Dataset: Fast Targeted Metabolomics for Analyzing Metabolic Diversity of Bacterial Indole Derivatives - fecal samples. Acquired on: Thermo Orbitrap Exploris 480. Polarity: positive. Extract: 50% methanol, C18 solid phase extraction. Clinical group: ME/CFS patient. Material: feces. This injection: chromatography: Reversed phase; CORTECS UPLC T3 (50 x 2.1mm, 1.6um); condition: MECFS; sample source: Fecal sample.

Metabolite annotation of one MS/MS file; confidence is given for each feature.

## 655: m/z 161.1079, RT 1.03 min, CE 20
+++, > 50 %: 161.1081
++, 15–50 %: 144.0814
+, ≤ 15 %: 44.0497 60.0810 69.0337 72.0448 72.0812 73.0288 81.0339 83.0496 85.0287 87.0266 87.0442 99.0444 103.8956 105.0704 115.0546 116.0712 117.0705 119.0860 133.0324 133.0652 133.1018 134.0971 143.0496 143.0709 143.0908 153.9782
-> C10H13N2+; most likely C10H12N2 as [M+H]+. No structure assigned. Confidence 0.92.
Peaks:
44.0497 = C2H6N+
72.0812 = C4H10N+ loss of C6H3N
105.0704 = C8H9+ loss of C2H4N2
115.0546 = C9H7+ loss of CH6N2
117.0705 = C9H9+ loss of CH4N2
119.0860 = C9H11+ loss of CH2N2
134.0971 = C9H12N+ loss of HCN
144.0814 = C10H10N+ loss of NH3
161.1081 = precursor
Ranked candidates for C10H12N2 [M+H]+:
Tryptamine, NCCc1c[nH]c2ccccc12: 9%
tolazoline, c1ccc(CC2=NCCN2)cc1: 3%
other: 88%

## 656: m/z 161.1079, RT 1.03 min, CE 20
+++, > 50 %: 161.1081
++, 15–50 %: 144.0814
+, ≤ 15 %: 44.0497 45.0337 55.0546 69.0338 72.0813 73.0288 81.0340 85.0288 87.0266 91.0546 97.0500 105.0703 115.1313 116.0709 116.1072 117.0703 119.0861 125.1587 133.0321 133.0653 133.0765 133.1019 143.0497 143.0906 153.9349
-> C10H13N2+; most likely C10H12N2 as [M+H]+. No structure assigned. Confidence 0.92.
Peaks:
44.0497 = C2H6N+
55.0546 = C4H7+
72.0813 = C4H10N+ loss of C6H3N
91.0546 = C7H7+ loss of C3H6N2
105.0703 = C8H9+ loss of C2H4N2
117.0703 = C9H9+ loss of CH4N2
119.0861 = C9H11+ loss of CH2N2
133.0765 = C8H9N2+ loss of C2H4
144.0814 = C10H10N+ loss of NH3
161.1081 = precursor
Ranked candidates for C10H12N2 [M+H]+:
Tryptamine, NCCc1c[nH]c2ccccc12: 9%
tolazoline, c1ccc(CC2=NCCN2)cc1: 3%
other: 88%

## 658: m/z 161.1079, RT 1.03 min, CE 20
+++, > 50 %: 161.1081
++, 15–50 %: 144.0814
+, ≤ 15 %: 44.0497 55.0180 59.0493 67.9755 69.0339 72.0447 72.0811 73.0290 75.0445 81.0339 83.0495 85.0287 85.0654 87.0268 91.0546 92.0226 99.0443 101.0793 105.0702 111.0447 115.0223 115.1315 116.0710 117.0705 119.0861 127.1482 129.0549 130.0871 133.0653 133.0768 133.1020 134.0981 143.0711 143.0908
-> C10H13N2+; most likely C10H12N2 as [M+H]+. No structure assigned. Confidence 0.91.
Peaks:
44.0497 = C2H6N+
72.0811 = C4H10N+ loss of C6H3N
91.0546 = C7H7+ loss of C3H6N2
105.0702 = C8H9+ loss of C2H4N2
117.0705 = C9H9+ loss of CH4N2
119.0861 = C9H11+ loss of CH2N2
133.0768 = C8H9N2+ loss of C2H4
134.0981 = C9H12N+ loss of HCN
144.0814 = C10H10N+ loss of NH3
161.1081 = precursor
Ranked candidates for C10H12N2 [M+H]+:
Tryptamine, NCCc1c[nH]c2ccccc12: 9%
tolazoline, c1ccc(CC2=NCCN2)cc1: 3%
other: 88%

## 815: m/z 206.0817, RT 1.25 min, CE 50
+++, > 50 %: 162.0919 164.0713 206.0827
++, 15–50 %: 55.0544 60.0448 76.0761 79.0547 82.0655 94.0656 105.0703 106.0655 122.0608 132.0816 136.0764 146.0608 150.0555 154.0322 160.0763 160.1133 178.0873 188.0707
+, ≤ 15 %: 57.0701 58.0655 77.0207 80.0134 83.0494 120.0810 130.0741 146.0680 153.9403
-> Composition C11H12NO3+; not identified further. Confidence 1.00.
Peaks:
55.0544 = C4H7+
58.0655 = C3H8N+
60.0448 = C2H6NO+
79.0547 = C6H7+
80.0134 = C4H2NO+
82.0655 = C5H8N+
83.0494 = C5H7O+
94.0656 = C6H8N+
105.0703 = C8H9+
106.0655 = C7H8N+
120.0810 = C8H10N+ loss of C3H2O3
122.0608 = C7H8NO+ loss of C4H4O2
132.0816 = C9H10N+ loss of C2H2O3
136.0764 = C8H10NO+ loss of C3H2O2
146.0608 = C9H8NO+ loss of C2H4O2
150.0555 = C8H8NO2+ loss of C3H4O
160.0763 = C10H10NO+ loss of CH2O2
162.0919 = C10H12NO+ loss of CO2
164.0713 = C9H10NO2+ loss of C2H2O
178.0873 = C10H12NO2+ loss of CO
188.0707 = C11H10NO2+ loss of H2O
206.0827 = precursor

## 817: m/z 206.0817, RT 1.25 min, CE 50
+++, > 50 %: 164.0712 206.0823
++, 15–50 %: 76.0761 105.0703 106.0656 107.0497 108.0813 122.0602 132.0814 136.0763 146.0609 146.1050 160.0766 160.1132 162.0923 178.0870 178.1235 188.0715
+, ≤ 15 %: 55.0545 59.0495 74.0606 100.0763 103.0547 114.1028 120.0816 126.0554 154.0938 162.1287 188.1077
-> Composition C11H12NO3+; not identified further. Confidence 1.00.
Peaks:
55.0545 = C4H7+
59.0495 = C3H7O+
74.0606 = C3H8NO+
103.0547 = C8H7+
105.0703 = C8H9+
106.0656 = C7H8N+
107.0497 = C7H7O+ loss of C4H5NO2
108.0813 = C7H10N+ loss of C4H2O3
120.0816 = C8H10N+ loss of C3H2O3
122.0602 = C7H8NO+ loss of C4H4O2
126.0554 = C6H8NO2+ loss of C5H4O
132.0814 = C9H10N+ loss of C2H2O3
136.0763 = C8H10NO+ loss of C3H2O2
146.0609 = C9H8NO+ loss of C2H4O2
160.0766 = C10H10NO+ loss of CH2O2
162.0923 = C10H12NO+ loss of CO2
164.0712 = C9H10NO2+ loss of C2H2O
178.0870 = C10H12NO2+ loss of CO
188.0715 = C11H10NO2+ loss of H2O
206.0823 = precursor

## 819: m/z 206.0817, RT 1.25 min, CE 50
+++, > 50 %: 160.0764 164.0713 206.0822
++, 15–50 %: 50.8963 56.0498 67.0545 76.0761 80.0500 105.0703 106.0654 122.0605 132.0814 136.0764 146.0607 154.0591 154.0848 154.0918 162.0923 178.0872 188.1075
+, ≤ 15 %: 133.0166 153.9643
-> Composition C11H12NO3+; not identified further. Confidence 1.00.
Peaks:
56.0498 = C3H6N+
67.0545 = C5H7+
80.0500 = C5H6N+
105.0703 = C8H9+
106.0654 = C7H8N+
122.0605 = C7H8NO+ loss of C4H4O2
132.0814 = C9H10N+ loss of C2H2O3
136.0764 = C8H10NO+ loss of C3H2O2
146.0607 = C9H8NO+ loss of C2H4O2
160.0764 = C10H10NO+ loss of CH2O2
162.0923 = C10H12NO+ loss of CO2
164.0713 = C9H10NO2+ loss of C2H2O
178.0872 = C10H12NO2+ loss of CO
206.0822 = precursor

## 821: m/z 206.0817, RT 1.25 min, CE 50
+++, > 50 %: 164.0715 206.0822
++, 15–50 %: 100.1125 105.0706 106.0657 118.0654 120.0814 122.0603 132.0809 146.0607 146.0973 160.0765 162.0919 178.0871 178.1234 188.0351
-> Composition C11H12NO3+; not identified further. Confidence 1.00.
Peaks:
105.0706 = C8H9+
106.0657 = C7H8N+
118.0654 = C8H8N+ loss of C3H4O3
120.0814 = C8H10N+ loss of C3H2O3
122.0603 = C7H8NO+ loss of C4H4O2
132.0809 = C9H10N+ loss of C2H2O3
146.0607 = C9H8NO+ loss of C2H4O2
160.0765 = C10H10NO+ loss of CH2O2
162.0919 = C10H12NO+ loss of CO2
164.0715 = C9H10NO2+ loss of C2H2O
178.0871 = C10H12NO2+ loss of CO
206.0822 = precursor

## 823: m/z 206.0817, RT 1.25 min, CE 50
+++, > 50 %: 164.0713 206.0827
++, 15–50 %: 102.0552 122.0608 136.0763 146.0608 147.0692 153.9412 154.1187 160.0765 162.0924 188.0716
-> C11H12NO3+; most likely C11H11NO3 as [M+H]+. No structure assigned. Confidence 0.80.
Peaks:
102.0552 = C4H8NO2+
122.0608 = C7H8NO+ loss of C4H4O2
136.0763 = C8H10NO+ loss of C3H2O2
146.0608 = C9H8NO+ loss of C2H4O2
147.0692 = C9H9NO+•
160.0765 = C10H10NO+ loss of CH2O2
162.0924 = C10H12NO+ loss of CO2
164.0713 = C9H10NO2+ loss of C2H2O
188.0716 = C11H10NO2+ loss of H2O
206.0827 = precursor

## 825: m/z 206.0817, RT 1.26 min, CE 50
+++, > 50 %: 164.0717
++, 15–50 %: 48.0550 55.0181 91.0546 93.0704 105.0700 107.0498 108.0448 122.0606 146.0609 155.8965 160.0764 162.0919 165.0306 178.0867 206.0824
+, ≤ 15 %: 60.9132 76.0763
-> Composition C11H12NO3+; not identified further. Confidence 1.00.
Peaks:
55.0181 = C3H3O+
91.0546 = C7H7+
93.0704 = C7H9+
105.0700 = C8H9+
107.0498 = C7H7O+ loss of C4H5NO2
108.0448 = C6H6NO+ loss of C5H6O2
122.0606 = C7H8NO+ loss of C4H4O2
146.0609 = C9H8NO+ loss of C2H4O2
160.0764 = C10H10NO+ loss of CH2O2
162.0919 = C10H12NO+ loss of CO2
164.0717 = C9H10NO2+ loss of C2H2O
178.0867 = C10H12NO2+ loss of CO
206.0824 = precursor

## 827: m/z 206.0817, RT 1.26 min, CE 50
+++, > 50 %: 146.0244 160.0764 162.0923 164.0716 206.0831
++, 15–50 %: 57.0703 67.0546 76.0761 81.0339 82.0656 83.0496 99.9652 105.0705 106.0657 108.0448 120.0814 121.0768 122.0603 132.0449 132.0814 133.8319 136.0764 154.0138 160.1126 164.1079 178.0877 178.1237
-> Composition C11H12NO3+; not identified further. Confidence 1.00.
Peaks:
67.0546 = C5H7+
81.0339 = C5H5O+
82.0656 = C5H8N+
83.0496 = C5H7O+
105.0705 = C8H9+
106.0657 = C7H8N+
108.0448 = C6H6NO+ loss of C5H6O2
120.0814 = C8H10N+ loss of C3H2O3
122.0603 = C7H8NO+ loss of C4H4O2
132.0449 = C8H6NO+ loss of C3H6O2
132.0814 = C9H10N+ loss of C2H2O3
136.0764 = C8H10NO+ loss of C3H2O2
160.0764 = C10H10NO+ loss of CH2O2
162.0923 = C10H12NO+ loss of CO2
164.0716 = C9H10NO2+ loss of C2H2O
178.0877 = C10H12NO2+ loss of CO
206.0831 = precursor
Ranked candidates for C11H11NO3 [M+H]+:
Indolelactic acid, O=C(O)C(O)Cc1c[nH]c2ccccc12: 12%
other: 88%

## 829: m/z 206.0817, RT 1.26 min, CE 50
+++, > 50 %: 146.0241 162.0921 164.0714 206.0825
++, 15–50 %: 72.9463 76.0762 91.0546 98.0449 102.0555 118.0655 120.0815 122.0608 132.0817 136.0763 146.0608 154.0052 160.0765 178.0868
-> Composition C11H12NO3+; not identified further. Confidence 0.99.
Peaks:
91.0546 = C7H7+
102.0555 = C4H8NO2+
118.0655 = C8H8N+ loss of C3H4O3
120.0815 = C8H10N+ loss of C3H2O3
122.0608 = C7H8NO+ loss of C4H4O2
132.0817 = C9H10N+ loss of C2H2O3
136.0763 = C8H10NO+ loss of C3H2O2
146.0608 = C9H8NO+ loss of C2H4O2
160.0765 = C10H10NO+ loss of CH2O2
162.0921 = C10H12NO+ loss of CO2
164.0714 = C9H10NO2+ loss of C2H2O
178.0868 = C10H12NO2+ loss of CO
206.0825 = precursor

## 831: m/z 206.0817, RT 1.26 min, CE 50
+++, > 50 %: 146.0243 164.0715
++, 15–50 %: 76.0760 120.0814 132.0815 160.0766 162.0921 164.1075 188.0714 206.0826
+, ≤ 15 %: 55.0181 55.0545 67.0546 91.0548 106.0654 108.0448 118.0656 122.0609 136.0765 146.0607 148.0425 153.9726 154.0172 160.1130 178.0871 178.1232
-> Composition C11H12NO3+; not identified further. Confidence 0.99.
Peaks:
55.0181 = C3H3O+
55.0545 = C4H7+
67.0546 = C5H7+
91.0548 = C7H7+
106.0654 = C7H8N+
108.0448 = C6H6NO+ loss of C5H6O2
118.0656 = C8H8N+ loss of C3H4O3
120.0814 = C8H10N+ loss of C3H2O3
122.0609 = C7H8NO+ loss of C4H4O2
132.0815 = C9H10N+ loss of C2H2O3
136.0765 = C8H10NO+ loss of C3H2O2
146.0607 = C9H8NO+ loss of C2H4O2
160.0766 = C10H10NO+ loss of CH2O2
162.0921 = C10H12NO+ loss of CO2
164.0715 = C9H10NO2+ loss of C2H2O
178.0871 = C10H12NO2+ loss of CO
188.0714 = C11H10NO2+ loss of H2O
206.0826 = precursor
